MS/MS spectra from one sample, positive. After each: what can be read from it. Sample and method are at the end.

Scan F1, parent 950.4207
84.0443 ... 3
96.0445 ... 2
116.0705 ... 11 C5H10NO2+
126.0550 ... 14 C6H8NO2+
128.0706 ... 49 C6H10NO2+
138.0550 ... 53 C7H8NO2+
144.0656 ... 27 C6H10NO3+
145.0965 ... 3
161.0923 ... 3
168.0656 ... 19 C8H10NO3+
173.0922 ... 100 C7H13N2O3+
186.0761 ... 21 C8H12NO4+
204.0868 ... 10 C8H14NO5+
213.1236 ... 16 C10H17N2O3+
230.1021 ... 3
239.1027 ... 25 C11H15N2O4+
241.1180 ... 3
258.0972 ... 4
258.1449 ... 9 C11H20N3O4+
276.1555 ... 29 C11H22N3O5+
284.1248 ... 4
298.1399 ... 5 C13H20N3O5+
299.1245 ... 4
301.1396 ... 23
316.1506 ... 42
329.1327 ... 3
387.1930 ... 3
Result: Ion formula C39H64N7O20+; adduct and structure open. Class: Carboxylic acids and derivatives. (p = 0.99). Observed at 4.9 min.

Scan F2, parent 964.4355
82.0656 ... 2
84.0449 ... 4
96.0449 ... 4 C5H6NO+
98.0607 ... 2
116.0705 ... 8 C5H10NO2+
126.0550 ... 11 C6H8NO2+
138.0551 ... 48 C7H8NO2+
142.0863 ... 56 C7H12NO2+
144.0657 ... 22 C6H10NO3+
168.0657 ... 17 C8H10NO3+
186.0762 ... 17 C8H12NO4+
187.1078 ... 100 C8H15N2O3+
204.0867 ... 6 C8H14NO5+
213.1232 ... 7 C10H17N2O3+
249.1250 ... 3
253.1186 ... 23
258.0995 ... 3
258.1466 ... 2
273.1466 ... 2
290.1710 ... 24 C12H24N3O5+
298.1427 ... 2
301.1396 ... 18
312.1557 ... 7
330.1658 ... 26 C14H24N3O6+
Result: Ion formula C40H66N7O20+; adduct and structure open. (p = 0.91). Observed at 5.0 min.

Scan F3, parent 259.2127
60.0554 ... 14
72.0441 ... 3
84.0442 ... 6 C4H6NO+
97.1010 ... 4 C7H13+
114.0660 ... 56 C4H8N3O+
114.1276 ... 13 C7H16N+
142.0318 ... 2
168.1383 ... 100 C10H18NO+ (loss of C2H9N3O)
199.1112 ... 3
200.1645 ... 21 C11H22NO2+ (loss of CH5N3)
210.1600 ... 46 C11H20N3O+ (loss of CH7NO)
213.0892 ... 2
213.1274 ... 3
242.1866 ... 7 C12H24N3O2+ (loss of NH3)
259.2123 ... 20 precursor
Result: Likely formula C12H26N4O2 ([M+H]+, ion C12H27N4O2+). Class: Carboxylic acids and derivatives. (p = 0.80). Observed at 6.4 min.

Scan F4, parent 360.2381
60.0443 ... 6 C2H6NO+
95.0853 ... 5 C7H11+
102.0548 ... 100 C4H8NO2+
105.0697 ... 5 C8H9+
107.0855 ... 9 C8H11+
119.0854 ... 6 C9H11+
120.0655 ... 49 C4H10NO3+
121.1011 ... 5 C9H13+
124.0762 ... 4 C7H10NO+
131.0854 ... 5 C10H11+
133.1011 ... 8 C10H13+
135.0802 ... 7 C9H11O+
145.1011 ... 8 C11H13+
147.1170 ... 10 C11H15+
149.0958 ... 5 C10H13O+
159.1166 ... 7 C12H15+
161.0965 ... 4 C11H13O+
161.1324 ... 5 C12H17+
189.1282 ... 6 C13H17O+
199.1482 ... 7 C15H19+
201.1292 ... 5
207.1377 ... 6
217.1585 ... 7 C15H21O+
227.1430 ... 4 C16H19O+
245.1538 ... 9 C16H21O2+
263.1641 ... 4 C16H23O3+ (loss of C2H11NO3)
324.2155 ... 7
342.2292 ... 33
Result: Likely formula C18H33NO6 ([M+H]+, ion C18H34NO6+). (p = 0.94). Observed at 6.8 min.

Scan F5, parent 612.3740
81.0698 ... 21 C6H9+
84.0442 ... 42 C4H6NO+
93.0699 ... 29 C7H9+
95.0854 ... 56 C7H11+
96.0443 ... 36 C5H6NO+
105.0696 ... 18 C8H9+
107.0854 ... 66 C8H11+
109.0646 ... 26 C7H9O+
109.1011 ... 35 C8H13+
119.0854 ... 37 C9H11+
121.1011 ... 100 C9H13+
133.1011 ... 26 C10H13+
135.1171 ... 20 C10H15+
145.1009 ... 23 C11H13+
149.0961 ... 21 C10H13O+
159.1169 ... 35 C12H15+
161.1327 ... 42 C12H17+
165.0909 ... 77 C10H13O2+
173.1327 ... 23 C13H17+
177.0913 ... 25 C11H13O2+
187.1125 ... 18 C13H15O+
194.1178 ... 33 C11H16NO2+
195.1022 ... 18 C11H15O3+
201.1644 ... 19 C15H21+
212.1282 ... 40 C11H18NO3+
268.1541 ... 30 C14H22NO4+
286.1649 ... 86 C14H24NO5+
316.1752 ... 27 C15H26NO6+
Result: Ion formula C32H54NO10+; adduct and structure open. (p = 0.98). Observed at 8.1 min.

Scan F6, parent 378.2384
84.0556 ... 1 C3H6N3+
96.0554 ... 2 C4H6N3+
112.0866 ... 2 C5H10N3+
114.0661 ... 1 C4H8N3O+
180.1496 ... 1 C10H18N3+
199.0969 ... 1 C10H15O4+
300.1264 ... 1
316.2385 ... 3 C19H30N3O+ (loss of CH2O3)
318.1318 ... 2
328.2019 ... 10 C19H26N3O2+ (loss of CH6O2)
332.1535 ... 1
332.1873 ... 1
334.2497 ... 4 C19H32N3O2+ (loss of CO2)
346.2122 ... 15 C19H28N3O3+ (loss of CH4O)
360.1459 ... 2
360.1866 ... 2
360.2274 ... 10 C20H30N3O3+ (loss of H2O)
378.2380 ... 100 precursor
Result: Likely formula C20H31N3O4 ([M+H]+, ion C20H32N3O4+). Class: Prenol lipids. (p = 0.91). Observed at 8.2 min.
Possible structures for C20H31N3O4 [M+H]+ (probability): 0.11 COCC1(O)CC23C(=C1C(=O)O)CC(CCC2C)C31CCCN(C(=N)N)C1 (in silico); 0.89 other

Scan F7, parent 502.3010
87.0437 ... 2
99.0438 ... 2
100.1120 ... 3 C6H14N+
107.0855 ... 1
117.0546 ... 3 C5H9O3+
137.0599 ... 5 C8H9O2+
144.1017 ... 6 C7H14NO2+
185.1315 ... 1
203.1417 ... 2
213.1258 ... 2
221.1541 ... 2
236.1491 ... 11 C10H22NO5+
249.1487 ... 4 C15H21O3+
267.1586 ... 6 C15H23O4+
484.2318 ... 3
484.2904 ... 47 C25H42NO8+ (loss of H2O)
502.3008 ... 100 precursor
Result: Best ion formula, uncertain: C25H44NO9+. (p = 0.64). Observed at 8.9 min.

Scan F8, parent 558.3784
146.0963 ... 5 C10H12N+
148.1121 ... 100 C10H14N+
149.1157 ... 4
150.1278 ... 16 C10H16N+
164.1072 ... 2
166.1223 ... 6 C10H16NO+
182.1543 ... 2
230.1908 ... 2
430.3030 ... 3
476.3125 ... 2
540.3677 ... 9 C33H50NO5+ (loss of H2O)
Result: Best ion formula, uncertain: C33H52NO6+. Another ion of the same compound would help confirm this. (p = 0.66). Observed at 10.0 min.

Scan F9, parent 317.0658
302.0426 ... 89 C15H10O7+•
303.0460 ... 12
317.0659 ... 100 precursor
Result: Ion formula C16H13O7+; adduct and structure open. Class: Flavonoids. (p = 1.00). Observed at 10.3 min.

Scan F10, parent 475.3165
95.0854 ... 6 C7H11+
107.0853 ... 3 C8H11+
110.0963 ... 4 C7H12N+
119.0854 ... 4 C9H11+
123.0805 ... 4 C8H11O+
133.1010 ... 3 C10H13+
140.1068 ... 3 C8H14NO+
142.0862 ... 9 C7H12NO2+
165.0907 ... 4 C10H13O2+
180.1021 ... 3 C10H14NO2+
183.1157 ... 3
189.1272 ... 3 C13H17O+
229.1575 ... 7
247.1692 ... 8 C16H23O2+
276.1960 ... 18 C17H26NO2+
295.2032 ... 4
309.2175 ... 7 C17H29N2O3+
323.2334 ... 3 C18H31N2O3+
352.2050 ... 3
353.2100 ... 4
370.2171 ... 4
371.2227 ... 4 C23H31O4+
429.3183 ... 3
439.3041 ... 3
447.3274 ... 4
457.2191 ... 5
457.3059 ... 28 C27H41N2O4+ (loss of H2O)
475.3173 ... 100 precursor
Result: Ion formula C27H43N2O5+; adduct and structure open. (p = 0.96). Observed at 10.4 min.

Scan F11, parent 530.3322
100.1120 ... 11 C6H14N+
111.0443 ... 3
137.0599 ... 15 C8H9O2+
144.1023 ... 14 C7H14NO2+
147.1166 ... 2
182.1540 ... 4 C11H20NO+
183.1576 ... 3
203.1801 ... 3
231.1747 ... 6 C16H23O+
236.1496 ... 26 C10H22NO5+
249.1855 ... 6 C16H25O2+
277.1804 ... 13 C17H25O3+
295.1903 ... 9 C17H27O4+
512.2277 ... 3
512.2602 ... 8
512.3224 ... 100 C27H46NO8+ (loss of H2O)
513.3257 ... 9
Result: Best ion formula, uncertain: C27H48NO9+. (p = 0.69). Observed at 10.9 min.

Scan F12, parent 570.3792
79.0544 ... 10 C6H7+
81.0696 ... 11 C6H9+
93.0698 ... 15 C7H9+
95.0857 ... 16 C7H11+
105.0697 ... 16 C8H9+
107.0853 ... 15 C8H11+
109.1012 ... 11 C8H13+
110.0606 ... 10 C6H8NO+
110.0962 ... 19 C7H12N+
111.0804 ... 27 C7H11O+
119.0853 ... 25 C9H11+
121.1013 ... 16 C9H13+
128.0705 ... 13 C6H10NO2+
128.1067 ... 20 C7H14NO+
131.0858 ... 14 C10H11+
133.0650 ... 13 C9H9O+
133.1014 ... 18 C10H13+
136.1121 ... 13 C9H14N+
145.1010 ... 14 C11H13+
147.1168 ... 10 C11H15+
159.1169 ... 38 C12H15+
171.1169 ... 12 C13H15+
173.1325 ... 24 C13H17+
190.1598 ... 10 C13H20N+
452.3158 ... 38 C29H42NO3+
470.3268 ... 100 C29H44NO4+
508.3935 ... 14
552.3872 ... 38
Result: Ion formula C34H52NO6+; adduct and structure open. (p = 0.99). Observed at 11.0 min.

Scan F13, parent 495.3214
93.0696 ... 4 C7H9+
95.0492 ... 3
100.1121 ... 5 C6H14N+
104.1068 ... 6 C5H14NO+
105.0700 ... 6 C8H9+
119.0854 ... 5 C9H11+
133.1011 ... 4 C10H13+
134.0966 ... 5 C9H12N+
135.0808 ... 3
138.0910 ... 3
147.1169 ... 7 C11H15+
151.0750 ... 4
152.1073 ... 13 C9H14NO+
175.1118 ... 15 C12H15O+
285.1973 ... 9
301.1927 ... 4
303.2069 ... 90 C18H27N2O2+
315.2081 ... 4
321.2201 ... 3
477.3134 ... 16
495.3220 ... 100 precursor
Result: Ion formula C30H43N2O4+; adduct and structure open. (p = 0.97). Observed at 11.0 min.

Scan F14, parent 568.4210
95.0855 ... 19 C7H11+
107.0856 ... 8 C8H11+
116.0707 ... 14 C5H10NO2+
121.1016 ... 8 C9H13+
147.1170 ... 10 C11H15+
156.1024 ... 11 C8H14NO2+
170.1179 ... 84 C9H16NO2+
175.1477 ... 10 C13H19+
210.1488 ... 9 C12H20NO2+
210.1856 ... 8 C13H24NO+
212.1643 ... 9 C12H22NO2+
224.1649 ... 8 C13H22NO2+
238.1805 ... 30 C14H24NO2+
254.1754 ... 8 C14H24NO3+
280.2283 ... 18
296.2215 ... 10 C17H30NO3+
298.2384 ... 18 C17H32NO3+
308.2227 ... 44 C18H30NO3+
320.2597 ... 9
326.2333 ... 85 C18H32NO4+
444.3477 ... 25
462.3586 ... 35 C28H48NO4+
480.3698 ... 19
514.3902 ... 8 C32H52NO4+ (loss of 3 H2O)
532.4005 ... 57 C32H54NO5+ (loss of 2 H2O)
550.3418 ... 8
550.4111 ... 100 C32H56NO6+ (loss of H2O)
568.4222 ... 78 precursor
Result: Ion formula C32H58NO7+; adduct and structure open. (p = 0.99). Observed at 13.0 min.

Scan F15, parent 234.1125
56.0493 ... 6 C3H6N+
74.0235 ... 9 C2H4NO2+
100.0392 ... 11 C4H6NO2+
107.0489 ... 5 C7H7O+
117.0700 ... 5 C9H9+
119.0857 ... 4
133.0647 ... 5 C9H9O+
135.0806 ... 91 C9H11O+ (loss of C4H5NO2)
143.0858 ... 4 C11H11+ (loss of C2H5NO3)
145.0650 ... 12 C10H9O+ (loss of C3H7NO2)
145.1012 ... 20 C11H13+ (loss of C2H3NO3)
147.0807 ... 29 C10H11O+ (loss of C3H5NO2)
155.0856 ... 13 C12H11+ (loss of CH5NO3)
158.0729 ... 3
161.0963 ... 44 C11H13O+ (loss of C2H3NO2)
164.0709 ... 3
166.0418 ... 4
173.0963 ... 100 C12H13O+ (loss of CH3NO2)
190.0416 ... 14
192.1377 ... 4
194.0371 ... 5
198.0468 ... 7
214.0417 ... 13
218.0370 ... 3
219.0802 ... 5
219.1154 ... 3
222.0465 ... 16
234.1110 ... 29 precursor
Result: Likely formula C13H15NO3 ([M+H]+, ion C13H16NO3+). Class: Phenol ethers. (p = 0.86). Observed at 13.1 min.

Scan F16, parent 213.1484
57.0685 ... 4
69.0686 ... 6
83.0123 ... 4 C4H3O2+
83.0852 ... 13 C6H11+
93.0698 ... 8 C7H9+
95.0851 ... 5 C7H11+
97.0646 ... 6 C6H9O+
101.0222 ... 4
107.0855 ... 7 C8H11+
111.0803 ... 8 C7H11O+
121.1011 ... 18 C9H13+ (loss of C3H8O3)
125.0597 ... 22 C7H9O2+ (loss of C5H12O)
127.0753 ... 25 C7H11O2+ (loss of C5H10O)
139.0754 ... 22 C8H11O2+ (loss of C4H10O)
139.1116 ... 15 C9H15O+ (loss of C3H6O2)
143.0855 ... 6 C11H11+ (loss of CH10O3)
149.1326 ... 10 C11H17+ (loss of CH2O2 + H2O)
153.0909 ... 8 C9H13O2+ (loss of C3H8O)
157.1015 ... 10
167.1428 ... 11 C11H19O+ (loss of CH2O2)
171.0804 ... 6
171.1167 ... 8
177.1275 ... 10 C12H17O+ (loss of 2 H2O)
185.0959 ... 15
185.1329 ... 6
195.1380 ... 100 C12H19O2+ (loss of H2O)
198.1039 ... 5
213.1480 ... 10 precursor
Result: Ion formula C12H21O3+; adduct and structure open. (p = 1.00). Observed at 13.8 min.

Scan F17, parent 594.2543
96.0380 ... 3
96.0895 ... 4
104.1072 ... 5
140.1436 ... 9
141.1424 ... 3
142.9686 ... 3
152.1433 ... 88 C10H18N+
156.1016 ... 9 C8H14NO2+
182.8389 ... 4
190.1293 ... 4
208.2372 ... 4
224.2009 ... 100 C14H26NO+
247.0999 ... 4
250.2169 ... 16 C16H28NO+
252.1957 ... 16 C15H26NO2+
356.1408 ... 4
391.7863 ... 4
430.7992 ... 4
540.4576 ... 4
558.4644 ... 13
576.3704 ... 5
576.4792 ... 14
579.4082 ... 4
Result: Ion formula C29H40NO12+; adduct and structure open. Another ion of the same compound would help confirm this. (p = 0.93). Observed at 15.0 min.

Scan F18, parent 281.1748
107.0854 ... 12 C8H11+
111.0439 ... 9 C6H7O2+
123.0808 ... 7 C8H11O+
135.0810 ... 8 C9H11O+
137.0597 ... 100 C8H9O2+
147.0805 ... 9 C10H11O+
149.0226 ... 9 C8H5O3+
157.1015 ... 8
161.0960 ... 14 C11H13O+
185.1326 ... 9 C14H17+ (loss of C2H8O4)
189.0904 ... 9
189.1283 ... 8 C13H17O+ (loss of C3H8O3)
193.0495 ... 10
203.1433 ... 16 C14H19O+ (loss of C2H6O3)
207.1024 ... 8 C12H15O3+ (loss of C4H10O)
213.1274 ... 9 C15H17O+ (loss of CH8O3)
221.1143 ... 11
221.1339 ... 11
221.1550 ... 14
225.1290 ... 8
231.1379 ... 9 C15H19O2+ (loss of CH6O2)
235.1502 ... 7
239.1077 ... 7
239.1443 ... 7
249.1486 ... 18 C15H21O3+ (loss of CH4O)
253.1203 ... 9
253.1588 ... 9
267.1597 ... 10 C15H23O4+ (loss of CH2)
Result: Likely formula C16H24O4 ([M+H]+, ion C16H25O4+). (p = 0.96). Observed at 15.0 min.

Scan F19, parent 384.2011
69.0700 ... 8 C5H9+
79.0546 ... 8 C6H7+
85.0287 ... 8 C4H5O2+
88.0395 ... 11 C3H6NO2+
93.0703 ... 10 C7H9+
96.0448 ... 8 C5H6NO+
97.1013 ... 4
99.0437 ... 31 C5H7O2+
105.0707 ... 4 C8H9+
107.0490 ... 36 C7H7O+
107.0855 ... 18 C8H11+
111.1171 ... 6 C8H15+
113.0238 ... 9 C5H5O3+
114.0552 ... 12 C5H8NO2+
121.1010 ... 20 C9H13+
128.0704 ... 13 C6H10NO2+
131.0861 ... 6 C10H11+
146.0808 ... 15 C6H12NO3+
149.0959 ... 100 C10H13O+
182.0823 ... 5
186.0764 ... 6 C8H12NO4+
200.0912 ... 5 C9H14NO4+
204.0875 ... 12 C8H14NO5+
218.1019 ... 26 C9H16NO5+
220.0943 ... 5
256.2495 ... 4
322.6958 ... 4
330.3385 ... 3
Result: Ion formula C19H30NO7+; adduct and structure open. (p = 0.95). Observed at 15.3 min.

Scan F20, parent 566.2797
69.0333 ... 100 C4H5O+
87.0440 ... 15 C4H7O2+
101.0601 ... 7 C5H9O2+
119.0703 ... 4 C5H11O3+
155.0702 ... 35 C8H11O3+
166.1235 ... 5 C10H16NO+
173.0818 ... 5
184.0737 ... 7
191.0916 ... 5 C8H15O5+
280.1933 ... 4
331.2623 ... 21 C22H35O2+
Result: Likely formula C25H40O13 ([M+NH4]+, ion C25H44NO13+). Class: Carboxylic acids and derivatives. (p = 0.96). Observed at 15.5 min.
Possible structures for C25H40O13 [M+NH4]+ (probability): 0.20 COC(=O)CC(C)OC(=O)CC(C)OC(=O)CC(C)OC(=O)CC(C)OC(=O)CC(C)OC(=O)CC(C)O (in silico); 0.80 other

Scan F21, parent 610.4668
95.0866 ... 9
111.0804 ... 15 C7H11O+
121.1010 ... 6 C9H13+
147.1168 ... 8 C11H15+
156.1023 ... 7 C8H14NO2+
170.1176 ... 100 C9H16NO2+
175.1478 ... 8 C13H19+
210.1490 ... 12 C12H20NO2+
212.1641 ... 8 C12H22NO2+
224.1648 ... 11 C13H22NO2+
237.1840 ... 5 C15H25O2+
252.1964 ... 7 C15H26NO2+
254.1745 ... 8 C14H24NO3+
280.2274 ... 25 C17H30NO2+
295.2267 ... 8 C18H31O3+
296.2215 ... 7 C17H30NO3+
298.2381 ... 19 C17H32NO3+
308.2220 ... 36 C18H30NO3+
320.2584 ... 8 C20H34NO2+
326.2328 ... 49 C18H32NO4+
500.4109 ... 14 C32H54NO3+
518.4204 ... 12 C32H56NO4+ (loss of C3H8O3)
556.4366 ... 11 C35H58NO4+ (loss of 3 H2O)
574.4470 ... 55 C35H60NO5+ (loss of 2 H2O)
575.4481 ... 12
592.4569 ... 67 C35H62NO6+ (loss of H2O)
593.4604 ... 15
610.4674 ... 40 precursor
Result: Ion formula C35H64NO7+; adduct and structure open. (p = 0.96). Observed at 15.7 min.

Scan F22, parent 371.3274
268.2635 ... 100 C17H34NO+
311.1654 ... 2
339.1594 ... 2
Result: Ion formula C21H43N2O3+; adduct and structure open. (p = 1.00). Observed at 16.1 min.

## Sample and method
Source given for the study: environmental samples
MS platform: Q Exactive
Preparation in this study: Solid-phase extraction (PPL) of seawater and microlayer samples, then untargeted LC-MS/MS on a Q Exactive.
Setting: seaspray mesocosm
Material: total organic matter
Extract: solid-phase extraction (PPL)
Project: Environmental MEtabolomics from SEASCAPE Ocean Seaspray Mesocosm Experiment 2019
